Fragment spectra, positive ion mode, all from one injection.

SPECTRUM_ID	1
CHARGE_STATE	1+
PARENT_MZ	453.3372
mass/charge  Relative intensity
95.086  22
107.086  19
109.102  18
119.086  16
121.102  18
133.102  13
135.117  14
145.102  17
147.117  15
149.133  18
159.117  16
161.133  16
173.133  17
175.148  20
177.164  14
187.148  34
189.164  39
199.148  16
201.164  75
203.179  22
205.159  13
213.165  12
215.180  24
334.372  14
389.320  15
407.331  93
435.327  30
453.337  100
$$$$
The ion is C30H45O3+. Likely class: Prenol lipids. Confidence 1.00. Retention time: 318 s.
Assigned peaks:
95.086 C7H11+
107.086 C8H11+
109.102 C8H13+
119.086 C9H11+
121.102 C9H13+
133.102 C10H13+
135.117 C10H15+
145.102 C11H13+
147.117 C11H15+
149.133 C11H17+
159.117 C12H15+
161.133 C12H17+
173.133 C13H17+
175.148 C13H19+
177.164 C13H21+
187.148 C14H19+
189.164 C14H21+
199.148 C15H19+
201.164 C15H21+
203.179 C15H23+
205.159 C14H21O+
213.165 C16H21+
215.180 C16H23+
389.320 C29H41+ (loss of CH2O2 + H2O)
407.331 C29H43O+ (loss of CH2O2)
435.327 C30H43O2+ (loss of H2O)
453.337 C30H45O3+ (precursor)

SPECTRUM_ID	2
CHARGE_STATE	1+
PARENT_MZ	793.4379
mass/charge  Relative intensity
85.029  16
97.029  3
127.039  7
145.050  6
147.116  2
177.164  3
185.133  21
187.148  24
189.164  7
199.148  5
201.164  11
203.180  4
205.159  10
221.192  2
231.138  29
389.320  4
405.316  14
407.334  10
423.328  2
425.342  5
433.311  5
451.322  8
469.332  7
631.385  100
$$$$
The ion is C42H65O14+. Likely class: Prenol lipids. Confidence 0.97. Retention time: 319 s.
Assigned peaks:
85.029 C4H5O2+
127.039 C6H7O3+
145.050 C6H9O4+
185.133 C14H17+
187.148 C14H19+
189.164 C14H21+
199.148 C15H19+
201.164 C15H21+
205.159 C14H21O+
231.138 C15H19O2+
405.316 C29H41O+
425.342 C29H45O2+
433.311 C30H41O2+
451.322 C30H43O3+
469.332 C30H45O4+
631.385 C36H55O9+ (loss of C6H10O5)

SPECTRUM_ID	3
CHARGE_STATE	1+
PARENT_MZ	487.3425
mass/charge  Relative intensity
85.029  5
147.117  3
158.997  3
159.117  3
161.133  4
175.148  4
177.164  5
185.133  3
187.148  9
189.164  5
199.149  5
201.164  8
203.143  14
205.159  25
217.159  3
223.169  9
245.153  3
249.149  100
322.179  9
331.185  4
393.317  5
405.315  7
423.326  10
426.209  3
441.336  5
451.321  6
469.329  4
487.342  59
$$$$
The ion is C30H47O5+. Likely class: Prenol lipids. Confidence 1.00. Retention time: 319 s.
Assigned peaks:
85.029 C4H5O2+
175.148 C13H19+
177.164 C13H21+
187.148 C14H19+
189.164 C14H21+
199.149 C15H19+
201.164 C15H21+
203.143 C14H19O+
205.159 C14H21O+
223.169 C14H23O2+
249.149 C15H21O3+
393.317 C28H41O+ (loss of C2H6O4)
405.315 C29H41O+ (loss of CH6O4)
423.326 C29H43O2+ (loss of CH2O2 + H2O)
441.336 C29H45O3+ (loss of CH2O2)
451.321 C30H43O3+ (loss of 2 H2O)
487.342 C30H47O5+ (precursor)

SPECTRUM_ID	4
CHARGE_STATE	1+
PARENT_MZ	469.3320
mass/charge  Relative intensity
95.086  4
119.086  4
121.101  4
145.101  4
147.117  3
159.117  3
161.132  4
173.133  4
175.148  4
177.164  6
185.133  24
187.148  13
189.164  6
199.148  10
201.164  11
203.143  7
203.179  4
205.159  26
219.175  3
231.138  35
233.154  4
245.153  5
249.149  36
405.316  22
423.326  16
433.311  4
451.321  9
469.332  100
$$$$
The ion is C30H45O4+. Likely class: Prenol lipids. Confidence 1.00. Retention time: 319 s.
Assigned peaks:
95.086 C7H11+
119.086 C9H11+
121.101 C9H13+
145.101 C11H13+
147.117 C11H15+
159.117 C12H15+
161.132 C12H17+
173.133 C13H17+
175.148 C13H19+
177.164 C13H21+
185.133 C14H17+
187.148 C14H19+
189.164 C14H21+
199.148 C15H19+
201.164 C15H21+
203.143 C14H19O+
203.179 C15H23+
205.159 C14H21O+
219.175 C15H23O+
231.138 C15H19O2+
233.154 C15H21O2+
245.153 C16H21O2+
249.149 C15H21O3+
405.316 C29H41O+ (loss of CH2O2 + H2O)
423.326 C29H43O2+ (loss of CH2O2)
433.311 C30H41O2+ (loss of 2 H2O)
451.321 C30H43O3+ (loss of H2O)
469.332 C30H45O4+ (precursor)

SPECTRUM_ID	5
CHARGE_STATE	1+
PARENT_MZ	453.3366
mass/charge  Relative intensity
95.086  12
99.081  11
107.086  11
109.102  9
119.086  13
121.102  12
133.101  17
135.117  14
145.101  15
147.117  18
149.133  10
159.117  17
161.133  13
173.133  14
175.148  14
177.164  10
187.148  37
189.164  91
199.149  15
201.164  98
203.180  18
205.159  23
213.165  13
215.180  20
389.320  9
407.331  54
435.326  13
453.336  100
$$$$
The ion is C30H45O3+. Likely class: Prenol lipids. Confidence 1.00. Retention time: 319 s.
Assigned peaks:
95.086 C7H11+
99.081 C6H11O+
107.086 C8H11+
109.102 C8H13+
119.086 C9H11+
121.102 C9H13+
133.101 C10H13+
135.117 C10H15+
145.101 C11H13+
147.117 C11H15+
149.133 C11H17+
159.117 C12H15+
161.133 C12H17+
173.133 C13H17+
175.148 C13H19+
177.164 C13H21+
187.148 C14H19+
189.164 C14H21+
199.149 C15H19+
201.164 C15H21+
203.180 C15H23+
205.159 C14H21O+
213.165 C16H21+
215.180 C16H23+
389.320 C29H41+ (loss of CH2O2 + H2O)
407.331 C29H43O+ (loss of CH2O2)
435.326 C30H43O2+ (loss of H2O)
453.336 C30H45O3+ (precursor)

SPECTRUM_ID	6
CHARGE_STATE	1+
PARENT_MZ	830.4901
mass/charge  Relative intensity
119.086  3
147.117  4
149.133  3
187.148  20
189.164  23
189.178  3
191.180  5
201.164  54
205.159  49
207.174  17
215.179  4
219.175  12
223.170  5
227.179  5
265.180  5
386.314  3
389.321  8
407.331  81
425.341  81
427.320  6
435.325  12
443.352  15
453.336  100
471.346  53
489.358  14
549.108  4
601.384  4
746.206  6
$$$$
C42H72NO15+; most likely C42H68O15 as [M+NH4]+. No structure assigned. Likely class: Prenol lipids. Confidence 0.95. Retention time: 319 s.
Assigned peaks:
147.117 C11H15+
187.148 C14H19+
189.164 C14H21+
191.180 C14H23+
201.164 C15H21+
205.159 C14H21O+
207.174 C14H23O+
215.179 C16H23+
219.175 C15H23O+
223.170 C14H23O2+
227.179 C17H23+
265.180 C16H25O3+
389.321 C29H41+
407.331 C29H43O+
425.341 C29H45O2+
427.320 C28H43O3+
435.325 C30H43O2+
443.352 C29H47O3+
453.336 C30H45O3+
471.346 C30H47O4+
489.358 C30H49O5+
Chance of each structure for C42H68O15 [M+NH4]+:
CC1(C)CCC2(C(=O)OC3OC(CO)C(O)C(O)C3OC3OC(CO)C(O)C(O)C3O)CCC3(C)C(=CCC4C5(C)CC(O)C(O)C(C)(C)C5CCC43C)C2C1O, p=0.09
CC1CCC2(C(=O)OC3OC(COC4OC(CO)C(O)C(O)C4O)C(O)C(O)C3O)CCC3(C)C(=CCC4C5(C)CC(O)C(O)C(C)(C)C5CCC43C)C2C1(C)O (in silico), p=0.05
something else, p=0.86

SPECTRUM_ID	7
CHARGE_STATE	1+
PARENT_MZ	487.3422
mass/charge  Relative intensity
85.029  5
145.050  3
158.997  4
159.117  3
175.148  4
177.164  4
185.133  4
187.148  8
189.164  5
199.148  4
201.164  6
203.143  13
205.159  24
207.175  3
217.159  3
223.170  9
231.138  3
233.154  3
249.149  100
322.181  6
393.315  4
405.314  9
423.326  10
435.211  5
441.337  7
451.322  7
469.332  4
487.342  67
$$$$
The ion is C30H47O5+. Likely class: Prenol lipids. Confidence 1.00. Retention time: 320 s.
Assigned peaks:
85.029 C4H5O2+
175.148 C13H19+
185.133 C14H17+
187.148 C14H19+
189.164 C14H21+
201.164 C15H21+
203.143 C14H19O+
205.159 C14H21O+
223.170 C14H23O2+
249.149 C15H21O3+
405.314 C29H41O+ (loss of CH6O4)
423.326 C29H43O2+ (loss of CH2O2 + H2O)
441.337 C29H45O3+ (loss of CH2O2)
451.322 C30H43O3+ (loss of 2 H2O)
487.342 C30H47O5+ (precursor)

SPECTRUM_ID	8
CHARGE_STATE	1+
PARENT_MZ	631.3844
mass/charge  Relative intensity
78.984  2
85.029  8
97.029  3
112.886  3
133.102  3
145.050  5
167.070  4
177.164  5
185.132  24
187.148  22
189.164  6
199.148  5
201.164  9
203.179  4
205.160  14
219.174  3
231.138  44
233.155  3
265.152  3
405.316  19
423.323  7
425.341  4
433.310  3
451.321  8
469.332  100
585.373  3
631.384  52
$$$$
The ion is C36H55O9+. Likely class: Prenol lipids. Confidence 0.98. Retention time: 320 s.
Assigned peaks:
85.029 C4H5O2+
145.050 C6H9O4+
167.070 C9H11O3+
177.164 C13H21+
185.132 C14H17+
187.148 C14H19+
189.164 C14H21+
199.148 C15H19+
201.164 C15H21+
205.160 C14H21O+
231.138 C15H19O2+
405.316 C29H41O+
425.341 C29H45O2+
451.321 C30H43O3+ (loss of C6H12O6)
469.332 C30H45O4+ (loss of C6H10O5)
631.384 C36H55O9+ (precursor)

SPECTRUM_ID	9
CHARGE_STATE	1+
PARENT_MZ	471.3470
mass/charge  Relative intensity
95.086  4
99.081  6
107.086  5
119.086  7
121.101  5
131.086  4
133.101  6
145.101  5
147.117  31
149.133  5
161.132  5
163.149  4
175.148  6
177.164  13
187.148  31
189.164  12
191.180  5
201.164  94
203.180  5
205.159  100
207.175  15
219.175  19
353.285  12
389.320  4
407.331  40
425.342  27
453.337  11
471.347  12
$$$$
The ion is C30H47O4+. Likely class: Prenol lipids. Confidence 1.00. Retention time: 320 s.
Assigned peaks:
95.086 C7H11+
99.081 C6H11O+
107.086 C8H11+
119.086 C9H11+
121.101 C9H13+
131.086 C10H11+
133.101 C10H13+
145.101 C11H13+
147.117 C11H15+
149.133 C11H17+
161.132 C12H17+
163.149 C12H19+
175.148 C13H19+
177.164 C13H21+
187.148 C14H19+
189.164 C14H21+
191.180 C14H23+
201.164 C15H21+
203.180 C15H23+
205.159 C14H21O+
207.175 C14H23O+
219.175 C15H23O+
353.285 C25H37O+ (loss of C5H10O3)
389.320 C29H41+ (loss of CH6O4)
407.331 C29H43O+ (loss of CH2O2 + H2O)
425.342 C29H45O2+ (loss of CH2O2)
453.337 C30H45O3+ (loss of H2O)
471.347 C30H47O4+ (precursor)

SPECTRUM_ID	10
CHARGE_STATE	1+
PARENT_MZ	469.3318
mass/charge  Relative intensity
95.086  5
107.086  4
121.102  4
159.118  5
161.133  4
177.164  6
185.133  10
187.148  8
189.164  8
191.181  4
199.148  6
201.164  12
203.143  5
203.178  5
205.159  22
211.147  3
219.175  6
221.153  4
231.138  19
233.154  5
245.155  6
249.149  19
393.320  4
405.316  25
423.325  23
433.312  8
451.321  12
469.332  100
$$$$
The ion is C30H45O4+. Likely class: Prenol lipids. Confidence 1.00. Retention time: 320 s.
Assigned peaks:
95.086 C7H11+
107.086 C8H11+
121.102 C9H13+
159.118 C12H15+
161.133 C12H17+
177.164 C13H21+
185.133 C14H17+
187.148 C14H19+
189.164 C14H21+
199.148 C15H19+
201.164 C15H21+
203.143 C14H19O+
205.159 C14H21O+
219.175 C15H23O+
221.153 C14H21O2+
231.138 C15H19O2+
233.154 C15H21O2+
245.155 C16H21O2+
249.149 C15H21O3+
405.316 C29H41O+ (loss of CH2O2 + H2O)
423.325 C29H43O2+ (loss of CH2O2)
433.312 C30H41O2+ (loss of 2 H2O)
451.321 C30H43O3+ (loss of H2O)
469.332 C30H45O4+ (precursor)

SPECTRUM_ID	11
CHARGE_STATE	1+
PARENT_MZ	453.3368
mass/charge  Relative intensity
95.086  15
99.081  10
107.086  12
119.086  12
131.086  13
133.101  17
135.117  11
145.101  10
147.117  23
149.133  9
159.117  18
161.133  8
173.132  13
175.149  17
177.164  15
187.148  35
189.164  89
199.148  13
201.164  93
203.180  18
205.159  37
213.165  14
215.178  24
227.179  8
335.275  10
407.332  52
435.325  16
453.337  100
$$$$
The ion is C30H45O3+. Likely class: Prenol lipids. Confidence 1.00. Retention time: 321 s.
Assigned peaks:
95.086 C7H11+
99.081 C6H11O+
107.086 C8H11+
119.086 C9H11+
131.086 C10H11+
133.101 C10H13+
135.117 C10H15+
145.101 C11H13+
147.117 C11H15+
149.133 C11H17+
159.117 C12H15+
161.133 C12H17+
173.132 C13H17+
175.149 C13H19+
177.164 C13H21+
187.148 C14H19+
189.164 C14H21+
199.148 C15H19+
201.164 C15H21+
203.180 C15H23+
205.159 C14H21O+
213.165 C16H21+
227.179 C17H23+
335.275 C25H35+ (loss of C5H10O3)
407.332 C29H43O+ (loss of CH2O2)
435.325 C30H43O2+ (loss of H2O)
453.337 C30H45O3+ (precursor)

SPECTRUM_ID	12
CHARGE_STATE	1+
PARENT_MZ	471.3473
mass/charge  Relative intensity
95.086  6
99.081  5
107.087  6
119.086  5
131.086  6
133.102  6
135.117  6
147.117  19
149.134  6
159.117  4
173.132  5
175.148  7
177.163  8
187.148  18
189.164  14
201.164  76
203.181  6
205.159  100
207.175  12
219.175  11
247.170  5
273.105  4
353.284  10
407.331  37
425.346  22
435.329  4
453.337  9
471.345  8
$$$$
The ion is C30H47O4+. Likely class: Prenol lipids. Confidence 1.00. Retention time: 321 s.
Assigned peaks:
95.086 C7H11+
99.081 C6H11O+
107.087 C8H11+
119.086 C9H11+
131.086 C10H11+
133.102 C10H13+
135.117 C10H15+
147.117 C11H15+
149.134 C11H17+
159.117 C12H15+
175.148 C13H19+
177.163 C13H21+
187.148 C14H19+
189.164 C14H21+
201.164 C15H21+
203.181 C15H23+
205.159 C14H21O+
207.175 C14H23O+
219.175 C15H23O+
247.170 C16H23O2+
353.284 C25H37O+ (loss of C5H10O3)
407.331 C29H43O+ (loss of CH2O2 + H2O)
453.337 C30H45O3+ (loss of H2O)
471.345 C30H47O4+ (precursor)

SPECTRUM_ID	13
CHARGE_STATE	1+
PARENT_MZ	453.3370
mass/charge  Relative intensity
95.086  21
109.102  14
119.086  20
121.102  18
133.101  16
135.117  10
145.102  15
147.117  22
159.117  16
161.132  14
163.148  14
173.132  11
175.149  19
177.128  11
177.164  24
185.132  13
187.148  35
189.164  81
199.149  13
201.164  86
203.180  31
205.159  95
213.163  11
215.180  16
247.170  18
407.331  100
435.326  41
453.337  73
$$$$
The ion is C30H45O3+. Likely class: Prenol lipids. Confidence 1.00. Retention time: 322 s.
Assigned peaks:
95.086 C7H11+
109.102 C8H13+
119.086 C9H11+
121.102 C9H13+
133.101 C10H13+
135.117 C10H15+
145.102 C11H13+
147.117 C11H15+
159.117 C12H15+
161.132 C12H17+
163.148 C12H19+
173.132 C13H17+
175.149 C13H19+
177.128 C12H17O+
177.164 C13H21+
185.132 C14H17+
187.148 C14H19+
189.164 C14H21+
199.149 C15H19+
201.164 C15H21+
203.180 C15H23+
205.159 C14H21O+
213.163 C16H21+
215.180 C16H23+
247.170 C16H23O2+
407.331 C29H43O+ (loss of CH2O2)
435.326 C30H43O2+ (loss of H2O)
453.337 C30H45O3+ (precursor)

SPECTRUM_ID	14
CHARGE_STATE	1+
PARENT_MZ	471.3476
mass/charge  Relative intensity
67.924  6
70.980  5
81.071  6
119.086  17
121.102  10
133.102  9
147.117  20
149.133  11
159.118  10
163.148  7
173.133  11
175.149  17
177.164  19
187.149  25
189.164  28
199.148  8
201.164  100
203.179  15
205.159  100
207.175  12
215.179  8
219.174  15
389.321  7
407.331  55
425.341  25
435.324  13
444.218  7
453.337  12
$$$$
The ion is C30H47O4+. Likely class: Prenol lipids. Confidence 1.00. Retention time: 322 s.
Assigned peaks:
81.071 C6H9+
119.086 C9H11+
121.102 C9H13+
133.102 C10H13+
147.117 C11H15+
149.133 C11H17+
159.118 C12H15+
163.148 C12H19+
173.133 C13H17+
175.149 C13H19+
177.164 C13H21+
187.149 C14H19+
189.164 C14H21+
199.148 C15H19+
201.164 C15H21+
203.179 C15H23+
205.159 C14H21O+
207.175 C14H23O+
215.179 C16H23+
219.174 C15H23O+
389.321 C29H41+ (loss of CH6O4)
407.331 C29H43O+ (loss of CH2O2 + H2O)
425.341 C29H45O2+ (loss of CH2O2)
435.324 C30H43O2+ (loss of 2 H2O)
453.337 C30H45O3+ (loss of H2O)

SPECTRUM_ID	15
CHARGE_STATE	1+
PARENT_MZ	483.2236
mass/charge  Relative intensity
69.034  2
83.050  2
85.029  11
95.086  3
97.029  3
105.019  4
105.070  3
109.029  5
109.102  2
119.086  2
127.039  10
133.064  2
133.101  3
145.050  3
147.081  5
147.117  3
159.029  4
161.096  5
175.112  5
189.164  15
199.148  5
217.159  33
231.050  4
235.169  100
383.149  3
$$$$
C24H35O10+; most likely C24H34O10 as [M+H]+. No structure assigned. Likely class: Prenol lipids. Confidence 0.94. Retention time: 322 s.
Assigned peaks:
85.029 C4H5O2+
105.019 C3H5O4+
109.029 C6H5O2+
127.039 C6H7O3+
147.081 C10H11O+
161.096 C11H13O+
175.112 C12H15O+
189.164 C14H21+
199.148 C15H19+
217.159 C15H21O+
231.050 C9H11O7+
235.169 C15H23O2+

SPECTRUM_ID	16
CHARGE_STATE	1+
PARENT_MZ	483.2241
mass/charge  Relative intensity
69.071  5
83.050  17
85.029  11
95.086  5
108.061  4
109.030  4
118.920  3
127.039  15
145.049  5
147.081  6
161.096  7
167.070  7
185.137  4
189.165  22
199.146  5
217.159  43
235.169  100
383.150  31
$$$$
The ion is C24H35O10+. Likely class: Prenol lipids. Confidence 0.99. Retention time: 323 s.
Assigned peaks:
69.071 C5H9+
83.050 C5H7O+
85.029 C4H5O2+
95.086 C7H11+
127.039 C6H7O3+
145.049 C6H9O4+
147.081 C10H11O+
161.096 C11H13O+
167.070 C9H11O3+
189.165 C14H21+
217.159 C15H21O+
235.169 C15H23O2+
383.150 C22H23O6+ (loss of C2H12O4)

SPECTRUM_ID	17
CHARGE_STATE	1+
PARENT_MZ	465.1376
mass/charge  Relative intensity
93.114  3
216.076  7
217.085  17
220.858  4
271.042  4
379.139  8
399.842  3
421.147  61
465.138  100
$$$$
C20H26NaO11+; most likely C20H26O11 as [M+Na]+. No structure assigned. Confidence 0.96. Retention time: 324 s.
Assigned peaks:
216.076 C11H13NaO3+•
217.085 C11H14NaO3+
271.042 C9H12NaO8+ (loss of C11H14O3)
379.139 C19H23O8+ (loss of CH3NaO3)
421.147 C19H26NaO9+ (loss of CO2)
465.138 C20H26NaO11+ (precursor)
Chance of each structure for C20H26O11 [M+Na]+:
CC=Cc1cc(OC)c(OC2OC(COC(=O)CC(=O)O)C(O)C(O)C2O)c(OC)c1 (in silico), p=0.18
something else, p=0.82

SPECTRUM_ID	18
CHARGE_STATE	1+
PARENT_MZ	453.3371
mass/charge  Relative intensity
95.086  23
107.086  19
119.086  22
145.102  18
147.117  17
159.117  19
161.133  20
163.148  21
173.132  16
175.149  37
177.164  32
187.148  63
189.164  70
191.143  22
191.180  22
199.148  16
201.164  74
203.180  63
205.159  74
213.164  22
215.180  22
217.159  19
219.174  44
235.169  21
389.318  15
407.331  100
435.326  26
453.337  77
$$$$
The ion is C30H45O3+. Likely class: Prenol lipids. Confidence 1.00. Retention time: 324 s.
Assigned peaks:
95.086 C7H11+
107.086 C8H11+
119.086 C9H11+
145.102 C11H13+
147.117 C11H15+
159.117 C12H15+
161.133 C12H17+
163.148 C12H19+
173.132 C13H17+
175.149 C13H19+
177.164 C13H21+
187.148 C14H19+
189.164 C14H21+
191.143 C13H19O+
191.180 C14H23+
199.148 C15H19+
201.164 C15H21+
203.180 C15H23+
205.159 C14H21O+
213.164 C16H21+
215.180 C16H23+
217.159 C15H21O+
219.174 C15H23O+
235.169 C15H23O2+
407.331 C29H43O+ (loss of CH2O2)
435.326 C30H43O2+ (loss of H2O)
453.337 C30H45O3+ (precursor)

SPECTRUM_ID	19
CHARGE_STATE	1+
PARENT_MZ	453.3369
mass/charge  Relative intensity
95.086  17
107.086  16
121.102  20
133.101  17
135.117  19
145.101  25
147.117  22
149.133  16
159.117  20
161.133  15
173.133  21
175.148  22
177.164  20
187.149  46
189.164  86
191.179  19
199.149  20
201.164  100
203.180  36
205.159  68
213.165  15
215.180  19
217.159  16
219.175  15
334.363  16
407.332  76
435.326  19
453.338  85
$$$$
The ion is C30H45O3+. Likely class: Prenol lipids. Confidence 1.00. Retention time: 325 s.
Assigned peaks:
95.086 C7H11+
107.086 C8H11+
121.102 C9H13+
133.101 C10H13+
135.117 C10H15+
145.101 C11H13+
147.117 C11H15+
149.133 C11H17+
159.117 C12H15+
161.133 C12H17+
173.133 C13H17+
175.148 C13H19+
177.164 C13H21+
187.149 C14H19+
189.164 C14H21+
191.179 C14H23+
199.149 C15H19+
201.164 C15H21+
203.180 C15H23+
205.159 C14H21O+
213.165 C16H21+
215.180 C16H23+
217.159 C15H21O+
219.175 C15H23O+
407.332 C29H43O+ (loss of CH2O2)
435.326 C30H43O2+ (loss of H2O)
453.338 C30H45O3+ (precursor)

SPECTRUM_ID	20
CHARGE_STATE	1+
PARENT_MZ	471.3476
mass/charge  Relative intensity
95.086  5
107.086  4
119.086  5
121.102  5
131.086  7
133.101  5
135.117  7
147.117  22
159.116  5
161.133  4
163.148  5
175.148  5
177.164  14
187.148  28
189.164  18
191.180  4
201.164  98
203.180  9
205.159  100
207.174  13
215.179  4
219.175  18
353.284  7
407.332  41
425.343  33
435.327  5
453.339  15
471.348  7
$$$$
The ion is C30H47O4+. Likely class: Prenol lipids. Confidence 1.00. Retention time: 326 s.
Assigned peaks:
95.086 C7H11+
119.086 C9H11+
121.102 C9H13+
131.086 C10H11+
133.101 C10H13+
135.117 C10H15+
147.117 C11H15+
159.116 C12H15+
161.133 C12H17+
163.148 C12H19+
175.148 C13H19+
177.164 C13H21+
187.148 C14H19+
189.164 C14H21+
201.164 C15H21+
203.180 C15H23+
205.159 C14H21O+
207.174 C14H23O+
215.179 C16H23+
219.175 C15H23O+
353.284 C25H37O+ (loss of C5H10O3)
407.332 C29H43O+ (loss of CH2O2 + H2O)
425.343 C29H45O2+ (loss of CH2O2)
435.327 C30H43O2+ (loss of 2 H2O)
453.339 C30H45O3+ (loss of H2O)
471.348 C30H47O4+ (precursor)

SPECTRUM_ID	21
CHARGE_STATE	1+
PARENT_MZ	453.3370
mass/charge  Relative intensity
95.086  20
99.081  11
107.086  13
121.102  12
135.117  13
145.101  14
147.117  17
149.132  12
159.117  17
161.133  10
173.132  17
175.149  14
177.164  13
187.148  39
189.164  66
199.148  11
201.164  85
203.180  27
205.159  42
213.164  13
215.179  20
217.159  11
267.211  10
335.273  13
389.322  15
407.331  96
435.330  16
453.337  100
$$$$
The ion is C30H45O3+. Likely class: Prenol lipids. Confidence 1.00. Retention time: 326 s.
Assigned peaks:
95.086 C7H11+
99.081 C6H11O+
107.086 C8H11+
121.102 C9H13+
135.117 C10H15+
145.101 C11H13+
147.117 C11H15+
149.132 C11H17+
159.117 C12H15+
161.133 C12H17+
173.132 C13H17+
175.149 C13H19+
177.164 C13H21+
187.148 C14H19+
189.164 C14H21+
199.148 C15H19+
201.164 C15H21+
203.180 C15H23+
205.159 C14H21O+
213.164 C16H21+
215.179 C16H23+
217.159 C15H21O+
267.211 C20H27+ (loss of C10H18O3)
335.273 C25H35+ (loss of C5H10O3)
389.322 C29H41+ (loss of CH2O2 + H2O)
407.331 C29H43O+ (loss of CH2O2)
453.337 C30H45O3+ (precursor)

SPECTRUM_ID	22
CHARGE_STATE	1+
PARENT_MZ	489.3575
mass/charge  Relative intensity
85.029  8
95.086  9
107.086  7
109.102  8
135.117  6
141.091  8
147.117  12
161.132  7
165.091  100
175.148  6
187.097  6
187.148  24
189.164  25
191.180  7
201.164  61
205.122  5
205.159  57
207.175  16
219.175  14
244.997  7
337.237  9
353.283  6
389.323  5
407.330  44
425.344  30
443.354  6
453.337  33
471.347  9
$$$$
The ion is C30H49O5+. Likely class: Prenol lipids. Confidence 1.00. Retention time: 326 s.
Assigned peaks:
85.029 C4H5O2+
95.086 C7H11+
107.086 C8H11+
109.102 C8H13+
135.117 C10H15+
141.091 C8H13O2+
147.117 C11H15+
161.132 C12H17+
165.091 C10H13O2+
175.148 C13H19+
187.097 C9H15O4+
187.148 C14H19+
189.164 C14H21+
191.180 C14H23+
201.164 C15H21+
205.122 C13H17O2+
205.159 C14H21O+
207.175 C14H23O+
219.175 C15H23O+
337.237 C20H33O4+ (loss of C10H16O)
353.283 C25H37O+ (loss of C5H12O4)
407.330 C29H43O+ (loss of CH6O4)
425.344 C29H45O2+ (loss of CH2O2 + H2O)
443.354 C29H47O3+ (loss of CH2O2)
453.337 C30H45O3+ (loss of 2 H2O)
471.347 C30H47O4+ (loss of H2O)

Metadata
Organism or sample type: Petasites hybridus
Instrument: Orbitrap Fusion
Sample metadata: material: stem; setting: botanical garden, adult live plants
Project: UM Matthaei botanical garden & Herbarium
Keywords: Plant peptides
